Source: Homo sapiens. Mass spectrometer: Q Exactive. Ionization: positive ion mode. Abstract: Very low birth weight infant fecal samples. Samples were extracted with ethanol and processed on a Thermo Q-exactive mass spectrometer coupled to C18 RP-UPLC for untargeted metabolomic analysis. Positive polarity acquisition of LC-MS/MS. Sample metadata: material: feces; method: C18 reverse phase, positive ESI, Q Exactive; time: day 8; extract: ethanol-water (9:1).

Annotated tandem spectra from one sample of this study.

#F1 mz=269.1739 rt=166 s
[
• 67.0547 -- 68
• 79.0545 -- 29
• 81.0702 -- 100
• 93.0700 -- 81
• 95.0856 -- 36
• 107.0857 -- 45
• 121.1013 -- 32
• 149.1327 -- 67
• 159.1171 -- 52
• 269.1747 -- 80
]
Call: Ion formula C15H25O4+; adduct and structure open.
Peak assignments: 269.1747 C15H25O4+ precursor; 159.1171 C12H15+; 149.1327 C11H17+; 121.1013 C9H13+; 107.0857 C8H11+; 95.0856 C7H11+; 93.0700 C7H9+; 81.0702 C6H9+; 79.0545 C6H7+; 67.0547 C5H7+

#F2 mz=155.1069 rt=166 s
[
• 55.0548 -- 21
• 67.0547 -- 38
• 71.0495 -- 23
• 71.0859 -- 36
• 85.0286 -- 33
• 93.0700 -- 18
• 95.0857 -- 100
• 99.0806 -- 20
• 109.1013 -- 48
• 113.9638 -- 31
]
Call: Ion formula C9H15O2+; adduct and structure open.
Peak assignments: 109.1013 C8H13+ loss of CH2O2; 99.0806 C6H11O+ loss of C3H4O; 95.0857 C7H11+ loss of C2H4O2; 93.0700 C7H9+ loss of C2H6O2; 85.0286 C4H5O2+ loss of C5H10; 71.0859 C5H11+ loss of C4H4O2; 71.0495 C4H7O+ loss of C5H8O; 67.0547 C5H7+ loss of C4H8O2; 55.0548 C4H7+

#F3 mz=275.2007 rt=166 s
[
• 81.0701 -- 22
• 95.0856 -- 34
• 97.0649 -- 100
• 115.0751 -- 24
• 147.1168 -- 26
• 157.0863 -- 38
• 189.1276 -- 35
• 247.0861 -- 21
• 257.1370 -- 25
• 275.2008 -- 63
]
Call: Ion formula C18H27O2+; adduct and structure open.
Candidates for C18H26O2 [M+H]+, with the chance of each: 0.09 CC(=O)C=CC=C(C)C=CC12OC1(C)CCCC2(C)C; 0.03 CC(=O)C=CC=C(C)C=CC1=C(C)C(O)CCC1(C)C; 0.88 something else
Peak assignments: 275.2008 C18H27O2+ precursor; 189.1276 C13H17O+ loss of C5H10O; 147.1168 C11H15+; 115.0751 C6H11O2+; 97.0649 C6H9O+; 95.0856 C7H11+; 81.0701 C6H9+

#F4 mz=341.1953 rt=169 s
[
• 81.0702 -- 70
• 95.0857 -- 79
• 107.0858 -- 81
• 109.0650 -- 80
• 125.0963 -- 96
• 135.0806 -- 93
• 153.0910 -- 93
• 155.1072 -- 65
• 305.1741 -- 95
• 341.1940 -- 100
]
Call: Ion formula C18H29O6+; adduct and structure open.
Peak assignments: 341.1940 C18H29O6+ precursor; 305.1741 C18H25O4+ loss of 2 H2O; 155.1072 C9H15O2+; 153.0910 C9H13O2+; 135.0806 C9H11O+; 125.0963 C8H13O+; 109.0650 C7H9O+; 107.0858 C8H11+; 95.0857 C7H11+; 81.0702 C6H9+

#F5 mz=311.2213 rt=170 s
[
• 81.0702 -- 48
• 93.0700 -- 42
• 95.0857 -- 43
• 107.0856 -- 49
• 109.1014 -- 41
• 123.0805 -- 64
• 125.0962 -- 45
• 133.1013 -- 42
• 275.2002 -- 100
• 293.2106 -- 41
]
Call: Ion formula C18H31O4+; adduct and structure open.
Peak assignments: 293.2106 C18H29O3+ loss of H2O; 275.2002 C18H27O2+ loss of 2 H2O; 133.1013 C10H13+; 125.0962 C8H13O+; 123.0805 C8H11O+; 109.1014 C8H13+; 107.0856 C8H11+; 95.0857 C7H11+; 93.0700 C7H9+; 81.0702 C6H9+

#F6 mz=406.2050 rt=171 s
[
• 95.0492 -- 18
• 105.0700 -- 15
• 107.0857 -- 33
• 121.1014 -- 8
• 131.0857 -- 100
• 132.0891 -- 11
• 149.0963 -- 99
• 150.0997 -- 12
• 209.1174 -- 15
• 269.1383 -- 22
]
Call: Likely formula C18H28O9 ([M+NH4]+, ion C18H32NO9+).
Peak assignments: 269.1383 C14H21O5+; 209.1174 C12H17O3+; 149.0963 C10H13O+; 131.0857 C10H11+; 121.1014 C9H13+; 107.0857 C8H11+; 105.0700 C8H9+; 95.0492 C6H7O+

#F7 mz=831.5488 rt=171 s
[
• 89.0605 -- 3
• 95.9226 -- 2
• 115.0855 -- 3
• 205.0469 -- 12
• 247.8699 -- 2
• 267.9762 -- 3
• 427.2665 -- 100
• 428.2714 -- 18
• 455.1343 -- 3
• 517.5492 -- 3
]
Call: No annotation.

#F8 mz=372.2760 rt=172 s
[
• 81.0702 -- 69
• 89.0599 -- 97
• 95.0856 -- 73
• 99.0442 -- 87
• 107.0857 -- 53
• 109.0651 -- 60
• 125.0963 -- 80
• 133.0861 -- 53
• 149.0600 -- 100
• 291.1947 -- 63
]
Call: Ion formula C20H38NO5+; adduct and structure open.
Peak assignments: 291.1947 C18H27O3+ loss of C2H11NO2; 149.0600 C9H9O2+; 125.0963 C8H13O+; 109.0651 C7H9O+; 107.0857 C8H11+; 99.0442 C5H7O2+; 95.0856 C7H11+; 81.0702 C6H9+

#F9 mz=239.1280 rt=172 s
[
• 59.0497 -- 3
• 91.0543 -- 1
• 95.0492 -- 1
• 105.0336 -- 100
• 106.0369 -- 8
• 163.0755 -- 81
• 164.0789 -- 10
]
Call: Likely formula C13H18O4 ([M+H]+, ion C13H19O4+). Class: Benzene and substituted derivatives.
Peak assignments: 163.0755 C10H11O2+ loss of C3H8O2; 105.0336 C7H5O+

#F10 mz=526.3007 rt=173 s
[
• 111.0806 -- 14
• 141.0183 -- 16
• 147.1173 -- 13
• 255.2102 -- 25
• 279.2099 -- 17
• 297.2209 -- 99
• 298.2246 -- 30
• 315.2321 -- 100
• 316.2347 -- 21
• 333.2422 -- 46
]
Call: Likely formula C27H40O9 ([M+NH4]+, ion C27H44NO9+). Class: Steroids and steroid derivatives.
Peak assignments: 333.2422 C21H33O3+; 315.2321 C21H31O2+; 297.2209 C21H29O+; 279.2099 C21H27+; 255.2102 C19H27+; 147.1173 C11H15+; 141.0183 C6H5O4+; 111.0806 C7H11O+

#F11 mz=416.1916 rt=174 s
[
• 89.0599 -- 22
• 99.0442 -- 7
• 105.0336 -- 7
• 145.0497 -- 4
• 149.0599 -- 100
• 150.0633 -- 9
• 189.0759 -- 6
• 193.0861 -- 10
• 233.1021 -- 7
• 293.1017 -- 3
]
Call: Likely formula C19H26O9 ([M+NH4]+, ion C19H30NO9+). Class: Benzene and substituted derivatives.
Candidates for C19H26O9 [M+NH4]+, with the chance of each: 0.21 O=C(CCC(=O)OCCOCCOC(=O)c1ccccc1)OCCOCCO (in silico); 0.79 something else
Peak assignments: 233.1021 C10H17O6+; 193.0861 C11H13O3+; 189.0759 C8H13O5+; 149.0599 C9H9O2+; 145.0497 C6H9O4+; 105.0336 C7H5O+; 99.0442 C5H7O2+; 89.0599 C4H9O2+

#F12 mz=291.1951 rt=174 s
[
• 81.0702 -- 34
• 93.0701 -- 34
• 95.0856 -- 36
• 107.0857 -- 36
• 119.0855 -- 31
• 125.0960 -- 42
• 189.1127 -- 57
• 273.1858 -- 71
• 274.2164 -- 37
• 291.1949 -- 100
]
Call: Ion formula C18H27O3+; adduct and structure open.
Peak assignments: 291.1949 C18H27O3+ precursor; 273.1858 C18H25O2+ loss of H2O; 125.0960 C8H13O+; 119.0855 C9H11+; 107.0857 C8H11+; 95.0856 C7H11+; 93.0701 C7H9+; 81.0702 C6H9+

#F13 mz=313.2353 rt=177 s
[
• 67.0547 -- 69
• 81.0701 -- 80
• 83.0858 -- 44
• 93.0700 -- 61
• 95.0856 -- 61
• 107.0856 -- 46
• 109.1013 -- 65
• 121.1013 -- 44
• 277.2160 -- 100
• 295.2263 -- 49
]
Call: Ion formula C18H33O4+; adduct and structure open.
Peak assignments: 295.2263 C18H31O3+ loss of H2O; 277.2160 C18H29O2+ loss of 2 H2O; 121.1013 C9H13+; 109.1013 C8H13+; 107.0856 C8H11+; 95.0856 C7H11+; 93.0700 C7H9+; 83.0858 C6H11+; 81.0701 C6H9+; 67.0547 C5H7+

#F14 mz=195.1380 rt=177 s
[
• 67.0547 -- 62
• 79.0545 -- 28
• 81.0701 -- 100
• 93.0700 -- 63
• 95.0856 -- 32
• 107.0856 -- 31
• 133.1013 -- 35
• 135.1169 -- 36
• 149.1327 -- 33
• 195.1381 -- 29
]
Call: Ion formula C12H19O2+; adduct and structure open.
Peak assignments: 195.1381 C12H19O2+ precursor; 149.1327 C11H17+ loss of CH2O2; 135.1169 C10H15+ loss of C2H4O2; 133.1013 C10H13+ loss of C2H6O2; 107.0856 C8H11+ loss of C4H8O2; 95.0856 C7H11+; 93.0700 C7H9+; 81.0701 C6H9+; 79.0545 C6H7+; 67.0547 C5H7+

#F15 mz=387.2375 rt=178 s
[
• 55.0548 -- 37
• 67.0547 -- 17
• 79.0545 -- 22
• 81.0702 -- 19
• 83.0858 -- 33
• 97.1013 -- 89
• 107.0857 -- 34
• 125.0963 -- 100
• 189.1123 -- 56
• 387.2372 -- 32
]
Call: Ion formula C20H35O7+; adduct and structure open.
Peak assignments: 387.2372 C20H35O7+ precursor; 189.1123 C9H17O4+; 125.0963 C8H13O+; 107.0857 C8H11+; 97.1013 C7H13+; 83.0858 C6H11+; 81.0702 C6H9+; 79.0545 C6H7+; 67.0547 C5H7+; 55.0548 C4H7+

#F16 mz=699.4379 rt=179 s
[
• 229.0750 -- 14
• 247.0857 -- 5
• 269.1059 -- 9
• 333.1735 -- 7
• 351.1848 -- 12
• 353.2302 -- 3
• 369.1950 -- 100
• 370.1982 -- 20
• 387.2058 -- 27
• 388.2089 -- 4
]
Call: No confident match or formula.

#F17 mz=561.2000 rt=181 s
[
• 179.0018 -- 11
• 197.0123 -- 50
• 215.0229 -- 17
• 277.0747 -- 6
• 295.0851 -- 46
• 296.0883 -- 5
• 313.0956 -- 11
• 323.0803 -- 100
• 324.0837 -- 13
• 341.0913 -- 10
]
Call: No annotation.

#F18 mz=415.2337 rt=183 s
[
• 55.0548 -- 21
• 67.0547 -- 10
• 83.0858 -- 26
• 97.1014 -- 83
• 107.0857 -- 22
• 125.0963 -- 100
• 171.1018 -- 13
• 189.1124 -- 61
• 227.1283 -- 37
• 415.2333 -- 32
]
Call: Ion formula C21H35O8+; adduct and structure open.
Peak assignments: 415.2333 C21H35O8+ precursor; 227.1283 C12H19O4+; 189.1124 C9H17O4+; 171.1018 C9H15O3+; 125.0963 C8H13O+; 107.0857 C8H11+; 97.1014 C7H13+; 83.0858 C6H11+; 67.0547 C5H7+; 55.0548 C4H7+

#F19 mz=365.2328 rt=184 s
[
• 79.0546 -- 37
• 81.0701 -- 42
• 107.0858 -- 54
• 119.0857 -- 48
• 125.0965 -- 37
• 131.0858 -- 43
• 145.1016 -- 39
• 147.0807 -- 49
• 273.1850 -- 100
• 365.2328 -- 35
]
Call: Ion formula C21H33O5+; adduct and structure open.
Peak assignments: 365.2328 C21H33O5+ precursor; 273.1850 C18H25O2+ loss of C3H8O3; 147.0807 C10H11O+; 145.1016 C11H13+; 131.0858 C10H11+; 125.0965 C8H13O+; 119.0857 C9H11+; 107.0858 C8H11+; 81.0701 C6H9+; 79.0546 C6H7+

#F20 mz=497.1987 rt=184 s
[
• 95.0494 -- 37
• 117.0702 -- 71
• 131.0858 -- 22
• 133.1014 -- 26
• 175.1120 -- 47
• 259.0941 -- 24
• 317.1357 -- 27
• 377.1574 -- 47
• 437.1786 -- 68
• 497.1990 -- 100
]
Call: Likely formula C22H34O11 ([M+Na]+, ion C22H34NaO11+).
Peak assignments: 497.1990 C22H34NaO11+ precursor; 437.1786 C20H30NaO9+ loss of C2H4O2; 377.1574 C18H26NaO7+; 317.1357 C16H22NaO5+; 259.0941 C13H16NaO4+; 175.1120 C12H15O+; 133.1014 C10H13+; 131.0858 C10H11+; 117.0702 C9H9+; 95.0494 C6H7O+
